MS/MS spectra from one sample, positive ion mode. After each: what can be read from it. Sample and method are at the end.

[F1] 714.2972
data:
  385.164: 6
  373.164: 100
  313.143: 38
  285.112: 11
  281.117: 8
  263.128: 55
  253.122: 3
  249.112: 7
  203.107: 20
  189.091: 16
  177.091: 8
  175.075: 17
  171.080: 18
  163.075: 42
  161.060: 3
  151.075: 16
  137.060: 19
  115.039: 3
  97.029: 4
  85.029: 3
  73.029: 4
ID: Assigned ions: 373.164 C21H25O6+, 263.128 C15H19O4+, 163.075 C10H11O2+. Likely formula C33H44O16 ([M+NH4]+, ion C33H48NO16+). Class: 2-arylbenzofuran flavonoids. RT = 5.4 min

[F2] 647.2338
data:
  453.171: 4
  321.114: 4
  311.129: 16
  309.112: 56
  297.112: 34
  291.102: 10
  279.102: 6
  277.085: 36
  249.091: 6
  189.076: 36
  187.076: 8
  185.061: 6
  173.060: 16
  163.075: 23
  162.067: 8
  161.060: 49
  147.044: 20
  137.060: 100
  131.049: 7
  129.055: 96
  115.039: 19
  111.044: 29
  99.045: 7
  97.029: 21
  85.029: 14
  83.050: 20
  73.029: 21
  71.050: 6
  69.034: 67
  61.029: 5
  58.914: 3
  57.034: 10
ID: Main product ions: 309.112 C19H17O4+, 129.055 C6H9O3+, 69.034 C4H5O+. Ion formula C32H39O14+; adduct and structure open. RT = 5.5 min

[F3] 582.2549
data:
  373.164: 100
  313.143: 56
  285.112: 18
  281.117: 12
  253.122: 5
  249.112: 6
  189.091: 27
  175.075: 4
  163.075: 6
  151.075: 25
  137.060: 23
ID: Peaks explained: 373.164 C21H25O6+, 313.143 C19H21O4+, 189.091 C12H13O2+, 151.075 C9H11O2+. Likely formula C28H36O12 ([M+NH4]+, ion C28H40NO12+). RT = 5.4 min.
Structure candidates for C28H36O12 [M+NH4]+, most likely first: 10% COc1cc(C2Oc3c(OC)cc(CCCOC(C)=O)cc3C2COC2OC(CO)C(O)C(O)C2O)ccc1O | 90% other

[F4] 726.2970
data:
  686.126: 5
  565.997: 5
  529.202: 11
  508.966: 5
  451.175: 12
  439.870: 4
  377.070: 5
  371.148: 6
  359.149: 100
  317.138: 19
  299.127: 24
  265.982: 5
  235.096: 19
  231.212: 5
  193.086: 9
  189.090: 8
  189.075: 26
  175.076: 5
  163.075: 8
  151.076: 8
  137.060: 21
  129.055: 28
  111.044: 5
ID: Main product ions: 359.149 C20H23O6+, 299.127 C18H19O4+, 189.075 C8H13O5+, 129.055 C6H9O3+. Likely formula C34H44O16 ([M+NH4]+, ion C34H48NO16+). RT = 5.4 min

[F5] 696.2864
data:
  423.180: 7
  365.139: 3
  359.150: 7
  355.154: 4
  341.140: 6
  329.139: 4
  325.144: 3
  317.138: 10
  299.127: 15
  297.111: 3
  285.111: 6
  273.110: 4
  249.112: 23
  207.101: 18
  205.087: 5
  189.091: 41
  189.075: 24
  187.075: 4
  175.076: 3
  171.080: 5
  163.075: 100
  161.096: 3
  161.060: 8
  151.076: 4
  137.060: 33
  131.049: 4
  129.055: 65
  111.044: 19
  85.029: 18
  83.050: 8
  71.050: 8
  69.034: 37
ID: Likely formula C33H42O15 ([M+NH4]+, ion C33H46NO15+). RT = 5.4 min

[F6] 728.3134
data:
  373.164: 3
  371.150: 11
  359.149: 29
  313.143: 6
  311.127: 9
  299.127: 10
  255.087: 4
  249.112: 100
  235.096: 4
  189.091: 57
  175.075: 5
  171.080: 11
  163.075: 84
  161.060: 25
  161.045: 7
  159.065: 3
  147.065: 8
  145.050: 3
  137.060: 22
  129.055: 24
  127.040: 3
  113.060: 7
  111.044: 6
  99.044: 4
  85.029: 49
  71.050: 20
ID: Main product ions: 359.149 C20H23O6+, 249.112 C14H17O4+, 189.091 C12H13O2+, 163.075 C10H11O2+, 161.060 C10H9O2+, 85.029 C4H5O2+. Likely formula C34H46O16 ([M+NH4]+, ion C34H50NO16+). RT = 5.4 min

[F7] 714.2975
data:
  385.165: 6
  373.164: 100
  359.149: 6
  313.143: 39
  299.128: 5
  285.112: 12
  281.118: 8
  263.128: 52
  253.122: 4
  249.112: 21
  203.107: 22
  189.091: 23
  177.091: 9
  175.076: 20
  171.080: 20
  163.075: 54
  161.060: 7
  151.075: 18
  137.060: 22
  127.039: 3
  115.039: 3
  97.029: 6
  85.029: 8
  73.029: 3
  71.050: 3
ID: Fragment formulas: 373.164 C21H25O6+, 263.128 C15H19O4+, 163.075 C10H11O2+. Likely formula C33H44O16 ([M+NH4]+, ion C33H48NO16+). Class: 2-arylbenzofuran flavonoids. RT = 5.4 min

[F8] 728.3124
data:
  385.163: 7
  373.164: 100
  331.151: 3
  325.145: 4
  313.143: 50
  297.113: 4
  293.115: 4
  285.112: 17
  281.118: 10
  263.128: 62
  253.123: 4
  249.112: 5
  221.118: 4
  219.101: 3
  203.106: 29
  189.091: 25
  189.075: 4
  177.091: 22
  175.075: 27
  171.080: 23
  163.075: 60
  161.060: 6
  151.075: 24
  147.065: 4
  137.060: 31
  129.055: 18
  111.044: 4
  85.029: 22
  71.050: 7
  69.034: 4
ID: Peaks explained: 373.164 C21H25O6+, 263.128 C15H19O4+, 163.075 C10H11O2+. Likely formula C34H46O16 ([M+NH4]+, ion C34H50NO16+). Class: 2-arylbenzofuran flavonoids. RT = 5.4 min

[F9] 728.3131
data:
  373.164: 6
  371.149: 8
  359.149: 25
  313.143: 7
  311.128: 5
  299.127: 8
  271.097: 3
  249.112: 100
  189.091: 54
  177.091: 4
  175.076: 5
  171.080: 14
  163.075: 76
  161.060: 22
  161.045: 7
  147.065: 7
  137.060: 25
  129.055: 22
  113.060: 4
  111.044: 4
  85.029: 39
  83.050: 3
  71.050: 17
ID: Assigned ions: 249.112 C14H17O4+, 163.075 C10H11O2+. Likely formula C34H46O16 ([M+NH4]+, ion C34H50NO16+). RT = 5.4 min

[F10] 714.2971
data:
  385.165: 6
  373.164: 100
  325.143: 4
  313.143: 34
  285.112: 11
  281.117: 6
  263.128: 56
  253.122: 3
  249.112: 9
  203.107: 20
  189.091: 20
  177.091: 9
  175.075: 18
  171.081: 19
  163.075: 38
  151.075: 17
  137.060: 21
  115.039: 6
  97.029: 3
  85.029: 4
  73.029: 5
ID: Fragments: 373.164 C21H25O6+, 263.128 C15H19O4+, 163.075 C10H11O2+. Likely formula C33H44O16 ([M+NH4]+, ion C33H48NO16+). Class: 2-arylbenzofuran flavonoids. RT = 5.5 min

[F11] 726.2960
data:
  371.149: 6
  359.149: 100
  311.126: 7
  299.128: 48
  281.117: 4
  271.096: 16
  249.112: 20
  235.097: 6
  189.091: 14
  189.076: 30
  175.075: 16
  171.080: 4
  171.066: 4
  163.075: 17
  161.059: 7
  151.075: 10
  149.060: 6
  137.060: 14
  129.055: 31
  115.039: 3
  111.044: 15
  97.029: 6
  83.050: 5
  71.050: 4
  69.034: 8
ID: Main product ions: 359.149 C20H23O6+, 299.128 C18H19O4+, 129.055 C6H9O3+. Likely formula C34H44O16 ([M+NH4]+, ion C34H48NO16+). RT = 5.5 min

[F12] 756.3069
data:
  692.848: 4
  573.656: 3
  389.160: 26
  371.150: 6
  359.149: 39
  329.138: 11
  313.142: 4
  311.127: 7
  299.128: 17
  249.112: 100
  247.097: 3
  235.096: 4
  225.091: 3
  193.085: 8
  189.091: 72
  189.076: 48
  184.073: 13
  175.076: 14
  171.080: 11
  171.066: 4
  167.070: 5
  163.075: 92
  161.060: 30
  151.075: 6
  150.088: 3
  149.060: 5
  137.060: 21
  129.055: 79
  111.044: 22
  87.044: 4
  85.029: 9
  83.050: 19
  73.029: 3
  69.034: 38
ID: Peaks explained: 249.112 C14H17O4+, 163.075 C10H11O2+, 129.055 C6H9O3+. Likely formula C35H46O17 ([M+NH4]+, ion C35H50NO17+). RT = 5.5 min

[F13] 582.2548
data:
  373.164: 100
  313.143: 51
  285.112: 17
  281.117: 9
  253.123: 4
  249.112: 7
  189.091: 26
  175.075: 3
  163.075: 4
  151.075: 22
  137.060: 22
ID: Fragments: 373.164 C21H25O6+, 313.143 C19H21O4+, 189.091 C12H13O2+, 151.075 C9H11O2+. Likely formula C28H36O12 ([M+NH4]+, ion C28H40NO12+). RT = 5.5 min.
Structure candidates for C28H36O12 [M+NH4]+, most likely first: 10% COc1cc(C2Oc3c(OC)cc(CCCOC(C)=O)cc3C2COC2OC(CO)C(O)C(O)C2O)ccc1O | 90% other

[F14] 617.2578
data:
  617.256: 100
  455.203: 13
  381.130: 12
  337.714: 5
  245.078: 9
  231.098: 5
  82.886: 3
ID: Assigned ions: 455.203 C24H32NaO7+, 381.130 C20H22NaO6+, 245.078 C12H14NaO4+, 231.098 C12H16NaO3+. Likely formula C30H42O12 ([M+Na]+, ion C30H42NaO12+). RT = 5.4 min

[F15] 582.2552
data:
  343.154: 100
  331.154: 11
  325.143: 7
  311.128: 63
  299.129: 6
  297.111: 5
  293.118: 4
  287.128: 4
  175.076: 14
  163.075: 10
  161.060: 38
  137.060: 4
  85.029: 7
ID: Main product ions: 343.154 C20H23O5+, 331.154 C19H23O5+, 311.128 C19H19O4+, 175.076 C11H11O2+, 163.075 C10H11O2+, 161.060 C10H9O2+. Likely formula C28H36O12 ([M+NH4]+, ion C28H40NO12+). RT = 5.4 min

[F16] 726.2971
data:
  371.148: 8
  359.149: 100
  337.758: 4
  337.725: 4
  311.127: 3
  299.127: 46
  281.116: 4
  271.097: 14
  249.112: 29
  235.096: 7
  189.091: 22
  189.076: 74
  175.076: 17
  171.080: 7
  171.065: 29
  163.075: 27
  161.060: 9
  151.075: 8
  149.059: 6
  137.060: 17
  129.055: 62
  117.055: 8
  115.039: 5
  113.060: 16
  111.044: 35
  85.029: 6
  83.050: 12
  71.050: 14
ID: Main product ions: 359.149 C20H23O6+, 189.076 C8H13O5+, 129.055 C6H9O3+. Likely formula C34H44O16 ([M+NH4]+, ion C34H48NO16+). RT = 5.4 min

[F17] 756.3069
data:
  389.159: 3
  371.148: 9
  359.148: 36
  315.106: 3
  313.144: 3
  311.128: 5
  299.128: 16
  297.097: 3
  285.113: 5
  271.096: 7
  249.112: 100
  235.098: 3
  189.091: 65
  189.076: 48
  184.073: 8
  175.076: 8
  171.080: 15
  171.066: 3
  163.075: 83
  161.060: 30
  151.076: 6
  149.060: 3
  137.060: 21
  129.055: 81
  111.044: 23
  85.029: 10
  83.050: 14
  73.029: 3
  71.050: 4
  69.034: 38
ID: Likely formula C35H46O17 ([M+NH4]+, ion C35H50NO17+). RT = 5.5 min

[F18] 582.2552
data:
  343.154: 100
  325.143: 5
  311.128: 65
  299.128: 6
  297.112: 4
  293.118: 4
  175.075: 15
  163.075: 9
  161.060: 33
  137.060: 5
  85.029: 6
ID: Fragment formulas: 343.154 C20H23O5+, 311.128 C19H19O4+. Likely formula C28H36O12 ([M+NH4]+, ion C28H40NO12+). RT = 5.4 min

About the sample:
Organism: Illicium verum
Mass spectrometer: Orbitrap Fusion
Study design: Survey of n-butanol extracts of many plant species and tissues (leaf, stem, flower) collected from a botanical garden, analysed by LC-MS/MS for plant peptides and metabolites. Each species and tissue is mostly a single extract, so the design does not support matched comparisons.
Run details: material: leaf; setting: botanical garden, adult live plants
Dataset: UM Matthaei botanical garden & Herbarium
